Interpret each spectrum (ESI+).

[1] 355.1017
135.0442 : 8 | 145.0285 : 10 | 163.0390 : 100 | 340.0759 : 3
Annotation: Peaks explained: 163.0390 C9H7O3+, 145.0285 C9H5O2+, 135.0442 C8H7O2+. Level 2: Chlorogenic Acid | C16H18O9 | [M+H]+ | O=C(C=Cc1ccc(O)c(O)c1)OC1CC(O)(C(=O)O)CC(O)C1O Ambiguous: Cryptochlorogenic acid (O=C(C=Cc1ccc(O)c(O)c1)OC1C(O)CC(O)(C(=O)O)CC1O) fits too. CE 27.5.

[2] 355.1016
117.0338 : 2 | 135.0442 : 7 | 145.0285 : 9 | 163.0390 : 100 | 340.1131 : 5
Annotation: Peaks explained: 163.0390 C9H7O3+, 145.0285 C9H5O2+. Neutral formula C16H18O9 ([M+H]+); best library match Chlorogenic Acid, SMILES O=C(C=Cc1ccc(O)c(O)c1)OC1CC(O)(C(=O)O)CC(O)C1O. Could also be Cryptochlorogenic acid (O=C(C=Cc1ccc(O)c(O)c1)OC1C(O)CC(O)(C(=O)O)CC1O). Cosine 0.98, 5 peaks. CE 27.5.

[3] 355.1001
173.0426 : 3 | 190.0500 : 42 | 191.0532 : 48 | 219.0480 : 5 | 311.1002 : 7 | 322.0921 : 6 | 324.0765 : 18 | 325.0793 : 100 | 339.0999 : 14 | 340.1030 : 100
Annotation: No annotation. CE 27.5.

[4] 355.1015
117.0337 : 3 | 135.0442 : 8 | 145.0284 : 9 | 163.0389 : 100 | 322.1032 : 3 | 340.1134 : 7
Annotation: Peaks explained: 163.0389 C9H7O3+, 145.0284 C9H5O2+, 135.0442 C8H7O2+, 117.0337 C8H5O+. Neutral formula C16H18O9 ([M+H]+); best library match Chlorogenic Acid, SMILES O=C(O)C1(O)CC(O)C(O)C(OC(=O)C=Cc2ccc(O)c(O)c2)C1. Could also be Cryptochlorogenic acid (O=C(C=Cc1ccc(O)c(O)c1)OC1C(O)CC(O)(C(=O)O)CC1O). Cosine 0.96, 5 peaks. CE 27.5.

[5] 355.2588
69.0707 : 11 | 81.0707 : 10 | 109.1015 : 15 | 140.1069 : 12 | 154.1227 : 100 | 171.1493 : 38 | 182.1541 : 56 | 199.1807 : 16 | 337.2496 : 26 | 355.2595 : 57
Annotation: Peaks explained: 182.1541 C11H20NO+, 154.1227 C9H16NO+. The ion is C19H35N2O4+. CE 27.5.

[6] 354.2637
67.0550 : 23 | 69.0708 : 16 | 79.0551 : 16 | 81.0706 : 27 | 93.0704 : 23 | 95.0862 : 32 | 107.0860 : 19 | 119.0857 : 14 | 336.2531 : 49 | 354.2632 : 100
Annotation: Assigned ions: 336.2531 C20H34NO3+, 95.0862 C7H11+. The ion is C20H36NO4+. CE 27.5.

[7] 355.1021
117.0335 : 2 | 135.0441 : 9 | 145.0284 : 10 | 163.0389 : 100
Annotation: Fragments: 163.0389 C9H7O3+, 145.0284 C9H5O2+. Putatively Chlorogenic Acid (C16H18O9, [M+H]+): O=C(C=Cc1ccc(O)c(O)c1)OC1CC(O)(C(=O)O)CC(O)C1O Alternative with the same formula: Cryptochlorogenic acid (O=C(C=Cc1ccc(O)c(O)c1)OC1C(O)CC(O)(C(=O)O)CC1O). CE 27.5.

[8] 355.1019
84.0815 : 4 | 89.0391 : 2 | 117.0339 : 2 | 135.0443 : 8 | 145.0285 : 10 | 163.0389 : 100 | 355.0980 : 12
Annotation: Characteristic ions: 163.0389 caffeoyl acylium. [M+H]+ of Chlorogenic Acid (C16H18O9); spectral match. O=C(C=Cc1ccc(O)c(O)c1)OC1CC(O)(C(=O)O)CC(O)C1O Ambiguous: Cryptochlorogenic acid (O=C(C=Cc1ccc(O)c(O)c1)OC1C(O)CC(O)(C(=O)O)CC1O) fits too. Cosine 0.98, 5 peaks. CE 27.5.

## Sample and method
Source given for the study: Coptis chinensis
Instrument: Q Exactive
Title: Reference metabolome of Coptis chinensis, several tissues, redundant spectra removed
